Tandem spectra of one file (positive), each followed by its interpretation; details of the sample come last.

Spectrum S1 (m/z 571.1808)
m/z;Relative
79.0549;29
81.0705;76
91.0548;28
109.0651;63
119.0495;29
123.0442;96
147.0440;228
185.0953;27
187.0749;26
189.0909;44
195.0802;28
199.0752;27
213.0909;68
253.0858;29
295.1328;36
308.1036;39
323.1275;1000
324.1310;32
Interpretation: C29H31O12+; most likely C29H30O12 as [M+H]+. No structure assigned. Confidence 0.90. Energy setting: 27.5.
Peak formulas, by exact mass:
- 323.1275: C20H19O4+
- 213.0909: C14H13O2+
- 189.0909: C12H13O2+
- 147.0440: C9H7O2+
- 123.0442: C7H7O2+
- 109.0651: C7H9O+
- 81.0705: C6H9+

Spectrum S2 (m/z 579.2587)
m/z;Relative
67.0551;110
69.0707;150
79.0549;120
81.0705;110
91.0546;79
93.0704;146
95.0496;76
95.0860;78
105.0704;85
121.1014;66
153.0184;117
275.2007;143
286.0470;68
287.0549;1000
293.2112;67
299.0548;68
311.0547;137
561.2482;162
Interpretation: Best ion formula, uncertain: C33H39O9+. Confidence 0.69. Energy setting: 27.5.
Peak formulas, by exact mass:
- 561.2482: C33H37O8+ (H2O lost)
- 311.0547: C17H11O6+
- 299.0548: C16H11O6+
- 293.2112: C18H29O3+
- 287.0549: C15H11O6+
- 275.2007: C18H27O2+
- 153.0184: C7H5O4+
- 121.1014: C9H13+
- 105.0704: C8H9+
- 95.0860: C7H11+
- 95.0496: C6H7O+
- 93.0704: C7H9+
- 91.0546: C7H7+
- 81.0705: C6H9+
- 79.0549: C6H7+
- 69.0707: C5H9+
- 67.0551: C5H7+

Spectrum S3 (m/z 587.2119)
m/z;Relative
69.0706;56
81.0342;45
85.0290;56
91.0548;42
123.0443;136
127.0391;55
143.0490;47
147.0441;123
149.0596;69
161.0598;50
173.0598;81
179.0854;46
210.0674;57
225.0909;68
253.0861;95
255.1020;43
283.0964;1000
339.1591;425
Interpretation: C30H35O12+; most likely C30H34O12 as [M+H]+. No structure assigned. Confidence 0.93. Energy setting: 27.5.
Peak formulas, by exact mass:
- 339.1591: C21H23O4+
- 283.0964: C17H15O4+
- 255.1020: C16H15O3+
- 253.0861: C16H13O3+
- 225.0909: C15H13O2+
- 179.0854: C14H11+
- 173.0598: C11H9O2+
- 161.0598: C10H9O2+
- 149.0596: C9H9O2+
- 147.0441: C9H7O2+
- 143.0490: C10H7O+
- 127.0391: C6H7O3+
- 123.0443: C7H7O2+
- 91.0548: C7H7+
- 85.0290: C4H5O2+
- 81.0342: C5H5O+
- 69.0706: C5H9+

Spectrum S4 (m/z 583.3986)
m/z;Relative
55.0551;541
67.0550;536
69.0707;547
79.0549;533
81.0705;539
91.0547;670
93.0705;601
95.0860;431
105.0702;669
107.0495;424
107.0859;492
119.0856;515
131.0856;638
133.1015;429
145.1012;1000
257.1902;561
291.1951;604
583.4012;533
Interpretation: Best ion formula, uncertain: C36H55O6+. Confidence 0.76. Energy setting: 27.5.
Peak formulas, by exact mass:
- 583.4012: C36H55O6+ precursor
- 291.1951: C18H27O3+
- 257.1902: C18H25O+
- 145.1012: C11H13+
- 133.1015: C10H13+
- 131.0856: C10H11+
- 119.0856: C9H11+
- 107.0859: C8H11+
- 107.0495: C7H7O+
- 105.0702: C8H9+
- 95.0860: C7H11+
- 93.0705: C7H9+
- 91.0547: C7H7+
- 81.0705: C6H9+
- 79.0549: C6H7+
- 69.0707: C5H9+
- 67.0550: C5H7+
- 55.0551: C4H7+

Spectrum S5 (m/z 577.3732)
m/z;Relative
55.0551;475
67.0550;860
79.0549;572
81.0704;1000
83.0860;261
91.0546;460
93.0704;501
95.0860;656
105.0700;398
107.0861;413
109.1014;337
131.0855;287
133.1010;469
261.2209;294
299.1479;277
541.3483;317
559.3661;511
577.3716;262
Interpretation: The ion is C33H53O8+. Confidence 0.93. Energy setting: 27.5.
Peak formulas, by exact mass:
- 577.3716: C33H53O8+ precursor
- 261.2209: C18H29O+
- 133.1010: C10H13+
- 131.0855: C10H11+
- 109.1014: C8H13+
- 107.0861: C8H11+
- 105.0700: C8H9+
- 95.0860: C7H11+
- 93.0704: C7H9+
- 91.0546: C7H7+
- 83.0860: C6H11+
- 81.0704: C6H9+
- 79.0549: C6H7+
- 67.0550: C5H7+
- 55.0551: C4H7+

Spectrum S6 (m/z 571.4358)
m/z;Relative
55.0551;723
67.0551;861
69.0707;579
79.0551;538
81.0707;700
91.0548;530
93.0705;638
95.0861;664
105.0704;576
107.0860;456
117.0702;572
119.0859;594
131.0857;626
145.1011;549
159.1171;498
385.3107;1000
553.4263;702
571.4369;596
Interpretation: The ion is C36H59O5+. Confidence 0.96. Energy setting: 27.5.
Peak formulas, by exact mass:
- 571.4369: C36H59O5+ precursor
- 553.4263: C36H57O4+ (H2O lost)
- 385.3107: C26H41O2+ (C10H18O3 lost)
- 159.1171: C12H15+
- 145.1011: C11H13+
- 131.0857: C10H11+
- 119.0859: C9H11+
- 117.0702: C9H9+
- 107.0860: C8H11+
- 105.0704: C8H9+
- 95.0861: C7H11+
- 93.0705: C7H9+
- 91.0548: C7H7+
- 81.0707: C6H9+
- 79.0551: C6H7+
- 69.0707: C5H9+
- 67.0551: C5H7+
- 55.0551: C4H7+

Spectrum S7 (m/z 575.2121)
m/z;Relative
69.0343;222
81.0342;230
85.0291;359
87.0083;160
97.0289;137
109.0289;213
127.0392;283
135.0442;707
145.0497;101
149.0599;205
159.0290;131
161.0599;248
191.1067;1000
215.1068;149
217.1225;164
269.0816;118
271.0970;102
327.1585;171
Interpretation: C29H35O12+; most likely C29H34O12 as [M+H]+. No structure assigned. Confidence 0.92. Energy setting: 27.5.
Peak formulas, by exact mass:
- 271.0970: C16H15O4+
- 269.0816: C16H13O4+
- 217.1225: C14H17O2+
- 215.1068: C14H15O2+
- 191.1067: C12H15O2+
- 161.0599: C10H9O2+
- 159.0290: C6H7O5+
- 149.0599: C9H9O2+
- 145.0497: C6H9O4+
- 135.0442: C8H7O2+
- 127.0392: C6H7O3+
- 109.0289: C6H5O2+
- 97.0289: C5H5O2+
- 87.0083: C3H3O3+
- 85.0291: C4H5O2+
- 81.0342: C5H5O+
- 69.0343: C4H5O+

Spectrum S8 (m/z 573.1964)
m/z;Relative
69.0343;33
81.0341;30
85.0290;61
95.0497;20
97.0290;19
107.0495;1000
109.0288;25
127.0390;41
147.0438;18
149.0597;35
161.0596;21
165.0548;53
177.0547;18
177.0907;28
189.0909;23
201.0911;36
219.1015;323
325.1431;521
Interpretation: C29H33O12+; most likely C29H32O12 as [M+H]+. No structure assigned. Confidence 0.93. Energy setting: 27.5.
Peak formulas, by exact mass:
- 325.1431: C20H21O4+
- 219.1015: C13H15O3+
- 165.0548: C9H9O3+
- 127.0390: C6H7O3+
- 107.0495: C7H7O+
- 85.0290: C4H5O2+

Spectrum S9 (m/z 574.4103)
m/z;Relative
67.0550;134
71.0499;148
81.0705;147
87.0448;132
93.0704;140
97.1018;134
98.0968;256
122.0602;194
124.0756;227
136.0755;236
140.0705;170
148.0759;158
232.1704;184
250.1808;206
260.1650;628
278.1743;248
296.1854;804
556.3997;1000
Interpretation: Best ion formula, uncertain: C34H56NO6+. Confidence 0.78. Energy setting: 27.5.
Peak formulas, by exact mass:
- 556.3997: C34H54NO5+ (H2O lost)
- 296.1854: C16H26NO4+
- 260.1650: C16H22NO2+
- 250.1808: C15H24NO2+
- 232.1704: C15H22NO+
- 148.0759: C9H10NO+
- 140.0705: C7H10NO2+
- 136.0755: C8H10NO+
- 124.0756: C7H10NO+
- 122.0602: C7H8NO+
- 98.0968: C6H12N+
- 97.1018: C7H13+
- 93.0704: C7H9+
- 87.0448: C4H7O2+
- 81.0705: C6H9+
- 71.0499: C4H7O+
- 67.0550: C5H7+

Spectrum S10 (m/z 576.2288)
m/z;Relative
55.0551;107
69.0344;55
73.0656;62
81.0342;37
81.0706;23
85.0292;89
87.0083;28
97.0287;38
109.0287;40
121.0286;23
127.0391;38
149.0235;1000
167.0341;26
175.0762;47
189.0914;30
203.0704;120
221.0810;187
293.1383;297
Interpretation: C25H38NO14+; most likely C25H34O14 as [M+NH4]+. No structure assigned. Confidence 0.94. Energy setting: 27.5.
Peak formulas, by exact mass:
- 293.1383: C16H21O5+
- 221.0810: C12H13O4+
- 203.0704: C12H11O3+
- 175.0762: C11H11O2+
- 149.0235: C8H5O3+
- 109.0287: C6H5O2+
- 85.0292: C4H5O2+
- 73.0656: C4H9O+
- 69.0344: C4H5O+
- 55.0551: C4H7+

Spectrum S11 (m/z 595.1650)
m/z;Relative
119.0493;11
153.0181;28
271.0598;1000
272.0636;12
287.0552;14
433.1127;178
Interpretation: The ion is C27H31O15+. Class: Flavonoids. Confidence 1.00. Energy setting: 27.5.
Peak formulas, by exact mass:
- 433.1127: C21H21O10+ (C6H10O5 lost)
- 271.0598: C15H11O5+

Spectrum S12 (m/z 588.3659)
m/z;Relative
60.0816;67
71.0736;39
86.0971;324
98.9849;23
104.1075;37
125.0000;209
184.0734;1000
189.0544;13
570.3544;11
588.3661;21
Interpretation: [M+H]+ of PC 22:3, C30H54NO8P. Confidence 0.93. Energy setting: 27.5.
Peak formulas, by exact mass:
- 588.3661: C30H55NO8P+ precursor
- 184.0734: C5H15NO4P+
- 125.0000: C2H6O4P+
- 86.0971: C5H12N+
- 60.0816: C3H10N+

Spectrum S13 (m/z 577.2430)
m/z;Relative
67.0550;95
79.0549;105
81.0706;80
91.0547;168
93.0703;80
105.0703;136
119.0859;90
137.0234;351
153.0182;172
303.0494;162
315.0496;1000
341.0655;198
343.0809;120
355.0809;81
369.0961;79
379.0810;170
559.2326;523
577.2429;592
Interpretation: Best ion formula, uncertain: C33H37O9+. Confidence 0.82. Energy setting: 27.5.
Peak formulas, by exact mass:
- 577.2429: C33H37O9+ precursor
- 559.2326: C33H35O8+ (H2O lost)
- 379.0810: C21H15O7+ (C12H22O2 lost)
- 355.0809: C19H15O7+
- 343.0809: C18H15O7+
- 341.0655: C18H13O7+
- 315.0496: C16H11O7+
- 303.0494: C15H11O7+
- 153.0182: C7H5O4+
- 137.0234: C7H5O3+
- 119.0859: C9H11+
- 105.0703: C8H9+
- 93.0703: C7H9+
- 91.0547: C7H7+
- 81.0706: C6H9+
- 79.0549: C6H7+
- 67.0550: C5H7+

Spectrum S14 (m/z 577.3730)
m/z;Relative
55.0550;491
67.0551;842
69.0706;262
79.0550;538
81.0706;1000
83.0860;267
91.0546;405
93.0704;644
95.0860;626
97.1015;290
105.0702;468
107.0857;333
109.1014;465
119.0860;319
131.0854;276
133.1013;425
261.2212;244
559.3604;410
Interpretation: The ion is C33H53O8+. Confidence 0.93. Energy setting: 27.5.
Peak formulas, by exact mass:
- 261.2212: C18H29O+
- 133.1013: C10H13+
- 131.0854: C10H11+
- 119.0860: C9H11+
- 109.1014: C8H13+
- 107.0857: C8H11+
- 105.0702: C8H9+
- 97.1015: C7H13+
- 95.0860: C7H11+
- 93.0704: C7H9+
- 91.0546: C7H7+
- 83.0860: C6H11+
- 81.0706: C6H9+
- 79.0550: C6H7+
- 69.0706: C5H9+
- 67.0551: C5H7+
- 55.0550: C4H7+

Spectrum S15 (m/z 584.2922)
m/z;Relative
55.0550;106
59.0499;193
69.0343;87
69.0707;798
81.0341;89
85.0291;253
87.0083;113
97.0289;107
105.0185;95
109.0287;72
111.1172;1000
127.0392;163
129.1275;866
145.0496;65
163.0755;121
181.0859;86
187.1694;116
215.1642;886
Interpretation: C25H46NO14+; most likely C25H42O14 as [M+NH4]+. No structure assigned. Confidence 0.92. Energy setting: 27.5.
Peak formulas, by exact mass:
- 215.1642: C12H23O3+
- 187.1694: C11H23O2+
- 181.0859: C10H13O3+
- 163.0755: C10H11O2+
- 145.0496: C6H9O4+
- 129.1275: C8H17O+
- 127.0392: C6H7O3+
- 111.1172: C8H15+
- 109.0287: C6H5O2+
- 105.0185: C3H5O4+
- 97.0289: C5H5O2+
- 87.0083: C3H3O3+
- 85.0291: C4H5O2+
- 81.0341: C5H5O+
- 69.0707: C5H9+
- 69.0343: C4H5O+
- 59.0499: C3H7O+
- 55.0550: C4H7+

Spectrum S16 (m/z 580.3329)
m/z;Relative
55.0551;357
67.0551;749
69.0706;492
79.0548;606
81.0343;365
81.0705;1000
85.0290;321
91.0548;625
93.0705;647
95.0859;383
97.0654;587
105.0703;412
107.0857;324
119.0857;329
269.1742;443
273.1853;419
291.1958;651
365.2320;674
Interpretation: C27H50NO12+; most likely C27H46O12 as [M+NH4]+. No structure assigned. Confidence 0.95. Energy setting: 27.5.
Peak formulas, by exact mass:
- 291.1958: C18H27O3+
- 273.1853: C18H25O2+
- 269.1742: C15H25O4+
- 119.0857: C9H11+
- 107.0857: C8H11+
- 105.0703: C8H9+
- 97.0654: C6H9O+
- 95.0859: C7H11+
- 93.0705: C7H9+
- 91.0548: C7H7+
- 85.0290: C4H5O2+
- 81.0705: C6H9+
- 81.0343: C5H5O+
- 79.0548: C6H7+
- 69.0706: C5H9+
- 67.0551: C5H7+
- 55.0551: C4H7+

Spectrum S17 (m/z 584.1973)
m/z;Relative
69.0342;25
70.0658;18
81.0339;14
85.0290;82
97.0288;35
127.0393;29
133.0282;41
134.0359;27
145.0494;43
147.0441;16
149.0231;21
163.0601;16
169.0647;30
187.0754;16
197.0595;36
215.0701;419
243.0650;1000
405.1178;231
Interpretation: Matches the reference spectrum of Mulberroside F. Formula C26H30O14, ion [M+NH4]+, structure OCC1OC(Oc2cc(O)cc(-c3cc4ccc(OC5OC(CO)C(O)C(O)C5O)cc4o3)c2)C(O)C(O)C1O. Regioisomers cannot be ruled out by MS2. Energy setting: 27.5.
Peak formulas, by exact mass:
- 405.1178: C20H21O9+ (C6H13NO5 lost)
- 243.0650: C14H11O4+
- 215.0701: C13H11O3+
- 197.0595: C13H9O2+
- 187.0754: C12H11O2+
- 169.0647: C12H9O+
- 163.0601: C6H11O5+
- 149.0231: C8H5O3+
- 145.0494: C6H9O4+
- 133.0282: C8H5O2+
- 127.0393: C6H7O3+
- 97.0288: C5H5O2+
- 85.0290: C4H5O2+
- 69.0342: C4H5O+

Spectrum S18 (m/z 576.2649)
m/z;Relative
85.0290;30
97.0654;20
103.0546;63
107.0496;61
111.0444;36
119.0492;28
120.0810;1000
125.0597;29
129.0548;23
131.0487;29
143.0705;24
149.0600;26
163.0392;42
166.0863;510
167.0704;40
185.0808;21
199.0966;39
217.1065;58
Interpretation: Best ion formula, uncertain: C26H42NO13+. Confidence 0.70. Energy setting: 27.5.
Peak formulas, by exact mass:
- 217.1065: C10H17O5+
- 167.0704: C9H11O3+
- 166.0863: C9H12NO2+
- 163.0392: C9H7O3+
- 120.0810: C8H10N+
- 107.0496: C7H7O+
- 103.0546: C8H7+

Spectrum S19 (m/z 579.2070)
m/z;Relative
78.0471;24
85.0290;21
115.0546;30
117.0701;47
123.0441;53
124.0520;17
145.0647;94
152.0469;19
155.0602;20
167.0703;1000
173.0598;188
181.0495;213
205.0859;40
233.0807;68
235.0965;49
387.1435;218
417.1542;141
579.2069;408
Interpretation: The ion is C28H35O13+. Confidence 1.00. Energy setting: 27.5.
Peak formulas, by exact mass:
- 579.2069: C28H35O13+ precursor
- 417.1542: C22H25O8+ (C6H10O5 lost)
- 387.1435: C21H23O7+ (C7H12O6 lost)
- 235.0965: C13H15O4+
- 233.0807: C13H13O4+
- 205.0859: C12H13O3+
- 181.0495: C9H9O4+
- 173.0598: C11H9O2+
- 167.0703: C9H11O3+
- 145.0647: C10H9O+
- 123.0441: C7H7O2+
- 117.0701: C9H9+

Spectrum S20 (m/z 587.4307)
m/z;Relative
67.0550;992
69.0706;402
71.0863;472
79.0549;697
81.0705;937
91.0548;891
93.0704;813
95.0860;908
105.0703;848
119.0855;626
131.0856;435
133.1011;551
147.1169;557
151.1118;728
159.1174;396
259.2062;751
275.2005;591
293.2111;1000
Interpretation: The ion is C36H59O6+. Confidence 0.93. Energy setting: 27.5.
Peak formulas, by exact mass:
- 293.2111: C18H29O3+
- 275.2005: C18H27O2+
- 259.2062: C18H27O+
- 159.1174: C12H15+
- 151.1118: C10H15O+
- 147.1169: C11H15+
- 133.1011: C10H13+
- 131.0856: C10H11+
- 119.0855: C9H11+
- 105.0703: C8H9+
- 95.0860: C7H11+
- 93.0704: C7H9+
- 91.0548: C7H7+
- 81.0705: C6H9+
- 79.0549: C6H7+
- 71.0863: C5H11+
- 69.0706: C5H9+
- 67.0550: C5H7+

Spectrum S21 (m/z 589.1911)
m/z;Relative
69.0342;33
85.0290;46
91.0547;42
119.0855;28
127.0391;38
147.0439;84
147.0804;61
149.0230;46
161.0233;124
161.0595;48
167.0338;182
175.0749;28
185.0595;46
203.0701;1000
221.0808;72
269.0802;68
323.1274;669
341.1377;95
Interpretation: C29H33O13+; most likely C29H32O13 as [M+H]+. No structure assigned. Confidence 0.99. Energy setting: 27.5.
Peak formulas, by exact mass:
- 323.1274: C20H19O4+
- 221.0808: C12H13O4+
- 203.0701: C12H11O3+
- 185.0595: C12H9O2+
- 167.0338: C8H7O4+
- 161.0595: C10H9O2+
- 161.0233: C9H5O3+
- 149.0230: C8H5O3+
- 147.0804: C10H11O+
- 147.0439: C9H7O2+
- 91.0547: C7H7+
- 85.0290: C4H5O2+

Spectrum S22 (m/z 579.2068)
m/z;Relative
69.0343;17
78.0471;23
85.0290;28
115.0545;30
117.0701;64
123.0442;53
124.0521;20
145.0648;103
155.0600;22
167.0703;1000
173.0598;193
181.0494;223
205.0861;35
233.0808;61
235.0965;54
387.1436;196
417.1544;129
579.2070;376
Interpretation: The ion is C28H35O13+. Confidence 1.00. Energy setting: 27.5.
Peak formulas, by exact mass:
- 579.2070: C28H35O13+ precursor
- 417.1544: C22H25O8+ (C6H10O5 lost)
- 387.1436: C21H23O7+ (C7H12O6 lost)
- 235.0965: C13H15O4+
- 233.0808: C13H13O4+
- 181.0494: C9H9O4+
- 173.0598: C11H9O2+
- 167.0703: C9H11O3+
- 145.0648: C10H9O+
- 123.0442: C7H7O2+
- 117.0701: C9H9+

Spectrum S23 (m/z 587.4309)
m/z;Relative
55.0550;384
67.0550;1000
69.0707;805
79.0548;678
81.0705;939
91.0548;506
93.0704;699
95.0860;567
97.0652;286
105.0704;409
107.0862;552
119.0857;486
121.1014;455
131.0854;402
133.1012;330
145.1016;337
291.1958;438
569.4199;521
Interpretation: The ion is C36H59O6+. Confidence 0.93. Energy setting: 27.5.
Peak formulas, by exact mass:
- 569.4199: C36H57O5+ (H2O lost)
- 291.1958: C18H27O3+
- 145.1016: C11H13+
- 133.1012: C10H13+
- 131.0854: C10H11+
- 121.1014: C9H13+
- 119.0857: C9H11+
- 107.0862: C8H11+
- 105.0704: C8H9+
- 97.0652: C6H9O+
- 95.0860: C7H11+
- 93.0704: C7H9+
- 91.0548: C7H7+
- 81.0705: C6H9+
- 79.0548: C6H7+
- 69.0707: C5H9+
- 67.0550: C5H7+
- 55.0550: C4H7+

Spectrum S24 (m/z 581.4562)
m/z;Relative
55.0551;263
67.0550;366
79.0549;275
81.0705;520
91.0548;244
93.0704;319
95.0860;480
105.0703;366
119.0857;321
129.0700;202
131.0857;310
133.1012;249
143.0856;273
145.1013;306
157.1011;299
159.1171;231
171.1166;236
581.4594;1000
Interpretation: The ion is C38H61O4+. Confidence 0.93. Energy setting: 27.5.
Peak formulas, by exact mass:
- 581.4594: C38H61O4+ precursor
- 171.1166: C13H15+
- 159.1171: C12H15+
- 157.1011: C12H13+
- 145.1013: C11H13+
- 143.0856: C11H11+
- 133.1012: C10H13+
- 131.0857: C10H11+
- 129.0700: C10H9+
- 119.0857: C9H11+
- 105.0703: C8H9+
- 95.0860: C7H11+
- 93.0704: C7H9+
- 91.0548: C7H7+
- 81.0705: C6H9+
- 79.0549: C6H7+
- 67.0550: C5H7+
- 55.0551: C4H7+

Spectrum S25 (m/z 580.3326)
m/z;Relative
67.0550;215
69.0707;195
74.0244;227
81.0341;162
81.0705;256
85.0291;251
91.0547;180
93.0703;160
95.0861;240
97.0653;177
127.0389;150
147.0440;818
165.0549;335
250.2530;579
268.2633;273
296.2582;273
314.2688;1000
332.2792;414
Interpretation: C27H50NO12+; most likely C27H49NO12 as [M+H]+. No structure assigned. Confidence 0.96. Energy setting: 27.5.
Peak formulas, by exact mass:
- 332.2792: C18H38NO4+
- 314.2688: C18H36NO3+
- 296.2582: C18H34NO2+
- 268.2633: C17H34NO+
- 250.2530: C17H32N+
- 165.0549: C9H9O3+
- 147.0440: C9H7O2+
- 127.0389: C6H7O3+
- 97.0653: C6H9O+
- 95.0861: C7H11+
- 93.0703: C7H9+
- 91.0547: C7H7+
- 85.0291: C4H5O2+
- 81.0705: C6H9+
- 81.0341: C5H5O+
- 74.0244: C2H4NO2+
- 69.0707: C5H9+
- 67.0550: C5H7+

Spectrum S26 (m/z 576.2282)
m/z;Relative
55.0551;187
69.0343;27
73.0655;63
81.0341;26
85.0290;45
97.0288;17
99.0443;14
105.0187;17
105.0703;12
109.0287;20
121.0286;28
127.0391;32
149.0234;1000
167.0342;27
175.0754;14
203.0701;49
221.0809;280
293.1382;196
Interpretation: C25H38NO14+; most likely C25H34O14 as [M+NH4]+. No structure assigned. Confidence 0.95. Energy setting: 27.5.
Peak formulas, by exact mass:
- 293.1382: C16H21O5+
- 221.0809: C12H13O4+
- 203.0701: C12H11O3+
- 149.0234: C8H5O3+
- 85.0290: C4H5O2+
- 73.0655: C4H9O+
- 55.0551: C4H7+

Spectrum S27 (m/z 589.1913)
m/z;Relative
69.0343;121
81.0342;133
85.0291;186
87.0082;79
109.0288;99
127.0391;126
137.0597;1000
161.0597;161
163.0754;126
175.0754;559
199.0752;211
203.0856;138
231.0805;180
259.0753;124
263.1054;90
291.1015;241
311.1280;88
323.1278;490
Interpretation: The ion is C29H33O13+. Confidence 0.99. Energy setting: 27.5.
Peak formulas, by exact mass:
- 323.1278: C20H19O4+
- 311.1280: C19H19O4+
- 291.1015: C19H15O3+
- 259.0753: C18H11O2+
- 231.0805: C17H11O+
- 203.0856: C16H11+
- 199.0752: C13H11O2+
- 175.0754: C11H11O2+
- 163.0754: C10H11O2+
- 161.0597: C10H9O2+
- 137.0597: C8H9O2+
- 127.0391: C6H7O3+
- 109.0288: C6H5O2+
- 87.0082: C3H3O3+
- 85.0291: C4H5O2+
- 81.0342: C5H5O+
- 69.0343: C4H5O+

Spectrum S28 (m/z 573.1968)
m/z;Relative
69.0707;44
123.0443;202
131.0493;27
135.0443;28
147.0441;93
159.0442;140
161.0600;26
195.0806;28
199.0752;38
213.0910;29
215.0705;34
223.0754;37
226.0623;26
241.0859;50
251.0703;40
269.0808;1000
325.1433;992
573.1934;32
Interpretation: C29H33O12+; most likely C29H32O12 as [M+H]+. No structure assigned. Confidence 0.95. Energy setting: 27.5.
Peak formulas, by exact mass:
- 573.1934: C29H33O12+ precursor
- 325.1433: C20H21O4+
- 269.0808: C16H13O4+
- 251.0703: C16H11O3+
- 241.0859: C15H13O3+
- 159.0442: C10H7O2+
- 147.0441: C9H7O2+
- 123.0443: C7H7O2+
- 69.0707: C5H9+

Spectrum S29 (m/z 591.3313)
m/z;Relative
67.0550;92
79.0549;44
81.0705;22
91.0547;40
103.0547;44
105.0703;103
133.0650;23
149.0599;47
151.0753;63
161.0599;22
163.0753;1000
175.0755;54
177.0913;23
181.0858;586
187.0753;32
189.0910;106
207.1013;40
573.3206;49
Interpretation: Best ion formula, uncertain: C36H47O7+. Confidence 0.65. Energy setting: 27.5.
Peak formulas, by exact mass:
- 573.3206: C36H45O6+ (H2O lost)
- 207.1013: C12H15O3+
- 189.0910: C12H13O2+
- 181.0858: C10H13O3+
- 175.0755: C11H11O2+
- 163.0753: C10H11O2+
- 151.0753: C9H11O2+
- 149.0599: C9H9O2+
- 105.0703: C8H9+
- 103.0547: C8H7+
- 91.0547: C7H7+
- 79.0549: C6H7+
- 67.0550: C5H7+

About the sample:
Species named by the depositors: Morus alba
Instrument: Q Exactive
Project: Reference metabolome of Morus alba, several tissues, redundant spectra removed
